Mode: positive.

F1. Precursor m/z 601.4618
601.4682/396|583.4509/441 C33H63N2O4S+ (H2O lost)|471.3983/999 C27H55N2O2S+|394.3680/170 C25H48NO2+|149.0743/52 C5H13N2OS+
Assignment: Likely formula C33H64N2O5S ([M+H]+, ion C33H65N2O5S+). tR 5.9 min.
Ranked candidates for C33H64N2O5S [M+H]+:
  CCCCCCCCCCCCCCCCCCCCCC(=O)SCCNC(=O)CCNC(=O)C(O)C(C)(C)CO (in silico) (19%)
  other (81%)

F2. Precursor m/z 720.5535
720.5591/999 precursor|579.5302/12|577.5193/120 C37H69O4+|523.4728/23 C33H63O4+|313.2755/10|186.0780/14|185.0767/19|184.0734/251 C5H15NO4P+
Assignment: Lipid: PC 31:0 (C39H78NO8P, [M+H]+). tR 6.3 min.

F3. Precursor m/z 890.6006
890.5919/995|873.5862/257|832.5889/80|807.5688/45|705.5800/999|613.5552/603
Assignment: Not annotated. tR 6.2 min.

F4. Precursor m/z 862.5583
862.5630/999 precursor|804.5525/264 C46H79NO8P+ (C2H2O2 lost)|677.5511/746
Assignment: PS 42:7, C48H80NO10P, [M+H]+; phosphatidylserine by its class-specific fragments. Only the total of carbons and double bonds is known. tR 5.8 min.

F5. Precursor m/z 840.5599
840.5667/999|782.5728/389|699.5364/749 C47H71O4+|655.5681/989|184.0724/43
Assignment: Fragments are those of a phosphatidylethanolamine. Mass fits PE 44:10, C49H78NO8P, as [M+H]+. tR 6.4 min.

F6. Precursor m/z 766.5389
766.5408/687 precursor|625.5189/999 C41H69O4+|339.2902/124 C21H39O3+
Assignment: Composition C43H77NO8P+; not identified further. Class: Glycerophospholipids. tR 6.6 min.

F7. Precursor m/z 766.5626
749.5271/144|625.5141/227 C34H74O7P+|623.5010/45 C34H72O7P+|577.5165/999 C37H69O4+
Assignment: [M+NH4]+ of PG 34:1, C40H77O10P (rule-based lipid annotation). Sum composition; the individual chains are not resolved. tR 5.9 min.

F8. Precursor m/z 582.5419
582.5412/180 precursor|564.5377/999 C36H70NO3+ (H2O lost)|546.5243/335 C36H68NO2+ (2 H2O lost)|534.5200/76|282.2675/44|264.2670/465 C18H34N+|252.2675/140 C17H34N+
Assignment: [M+H]+ of Cer 36:1;O3, C36H71NO4. tR 6.6 min.

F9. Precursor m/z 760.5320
758.1508/82|385.2745/47 C25H37O3+|186.0777/193|185.0763/433|184.0733/999 C5H15NO4P+
Assignment: ether phosphatidylcholine; PC O-36:8; C44H74NO7P; [M+H]+. Sum composition; the individual chains are not resolved. tR 6.4 min.

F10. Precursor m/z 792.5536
792.5579/999 precursor|775.5401/20|739.5356/8|734.5669/14|651.5297/8|649.5219/115 C43H69O4+|607.5507/180|606.5456/60 C38H72NO4+|605.5434/99|604.5370/18|603.5358/21 C39H71O4+|184.0734/95 C5H15NO4P+
Assignment: Precursor ion composition C45H79NO8P+; no structure assigned. tR 5.8 min.

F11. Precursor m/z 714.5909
696.5748/999 C41H78NO7+ (H2O lost)|655.4595/61|599.4976/57|552.5342/67 C35H70NO3+|534.5244/387 C35H68NO2+|516.5110/109 C35H66NO+|264.2681/275 C18H34N+|250.2542/77 C17H32N+
Assignment: Likely formula C41H79NO8 ([M+H]+, ion C41H80NO8+). tR 6.5 min.

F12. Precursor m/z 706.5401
706.5361/999 precursor|704.2886/83|523.4707/18 C33H63O4+|496.3400/27 C24H51NO7P+|478.3294/15 C24H49NO6P+|468.3078/21 C22H47NO7P+|450.2957/15 C22H45NO6P+|185.1683/26|185.0656/41|184.9662/21|184.8568/42|184.0729/380 C5H15NO4P+|124.9997/43 C2H6O4P+|86.0975/19
Assignment: Lipid: PC 30:0 (C38H76NO8P, [M+H]+). tR 6.1 min.

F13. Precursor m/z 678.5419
678.5428/999 precursor|661.5212/10|661.4870/12|661.4355/14|563.4942/18|499.4774/64|481.4597/111 C31H61O3+|313.2703/21|285.2432/74 C17H33O3+|184.0736/228 C5H15NO4P+
Assignment: Level 3: PC O-29:0 | C37H76NO7P | [M+H]+. tR 6.2 min.

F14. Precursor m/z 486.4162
486.4177/999 precursor|469.3912/772 C28H53O5+ (NH3 lost)|353.3089/348 C25H39N+•|335.3046/34|319.3062/34|253.2883/386 C18H37+|199.0952/102 C10H15O4+|197.2315/34|183.2074/48|169.1921/40|155.1842/41|141.1634/36 C10H21+|101.0224/47 C4H5O3+|99.1179/34|85.1002/62 C6H13+|71.0866/57|57.0725/39
Assignment: Composition C28H56NO5+; not identified further. tR 5.8 min.

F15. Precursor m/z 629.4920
629.4911/370 precursor|611.4809/493 C35H67N2O4S+ (H2O lost)|499.4288/999 C29H59N2O2S+|422.3982/155 C27H52NO2+|149.0741/44 C5H13N2OS+
Assignment: Likely formula C35H68N2O5S ([M+H]+, ion C35H69N2O5S+). tR 6.6 min.
Ranked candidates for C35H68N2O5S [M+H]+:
  CCCCCCCCCCCCCCCCCCCCCCCC(=O)SCCNC(=O)CCNC(=O)C(O)C(C)(C)CO (in silico) (11%)
  other (89%)

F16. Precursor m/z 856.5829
856.5838/999 precursor|769.4841/6 C45H70O8P+ (C5H13N lost)|671.5154/5|579.5520/8 C41H71O+|357.0715/5|184.0739/107 C5H15NO4P+
Assignment: [M+H]+ of PC 42:9, C50H82NO8P (rule-based lipid annotation). tR 6.1 min.

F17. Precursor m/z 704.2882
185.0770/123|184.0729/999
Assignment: Unassigned. tR 6.1 min.

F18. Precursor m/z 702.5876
702.5869/710 precursor|540.5366/999 C34H70NO3+|522.5253/616 C34H68NO2+|284.2940/55 C18H38NO+
Assignment: C40H79NO8, [M+H]+: HexCer 34:0;O2 or an isomer (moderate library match). tR 6.4 min.

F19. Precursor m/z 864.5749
864.5738/999 precursor|806.5671/503 C46H81NO8P+ (C2H2O2 lost)|679.5653/855|184.0742/41
Assignment: Lipid: PS 42:6 (C48H82NO10P, [M+H]+). tR 6.1 min.

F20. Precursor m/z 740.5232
740.5239/537 precursor|599.5042/999 C39H67O4+|313.2747/115 C19H37O3+
Assignment: Composition C41H75NO8P+; not identified further. Class: Glycerophospholipids. tR 6.5 min.

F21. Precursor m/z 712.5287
712.5264/999 precursor|694.5056/8|571.5105/113 C38H67O3+|460.2821/11 C23H43NO6P+|448.2825/17 C22H43NO6P+|388.2604/103 C20H39NO4P+|376.2603/53 C19H39NO4P+|374.2460/10|339.2874/17 C21H39O3+|337.2746/95 C21H37O3+|325.2737/186 C20H37O3+|323.2510/9
Assignment: Likely formula C40H74NO7P ([M+H]+, ion C40H75NO7P+). tR 6.6 min.

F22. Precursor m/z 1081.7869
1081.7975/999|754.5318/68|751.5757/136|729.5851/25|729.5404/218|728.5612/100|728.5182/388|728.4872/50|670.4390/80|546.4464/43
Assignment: No annotation. tR 6.1 min.

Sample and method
Species: Mus musculus
Study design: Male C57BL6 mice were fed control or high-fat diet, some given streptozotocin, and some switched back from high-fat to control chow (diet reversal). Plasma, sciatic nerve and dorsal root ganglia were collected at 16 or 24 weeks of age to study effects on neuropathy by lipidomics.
Sample metadata: treatment: high-fat diet plus streptozotocin; time: 16 weeks of age; material: sciatic nerve; strain: C57BL/6
Project: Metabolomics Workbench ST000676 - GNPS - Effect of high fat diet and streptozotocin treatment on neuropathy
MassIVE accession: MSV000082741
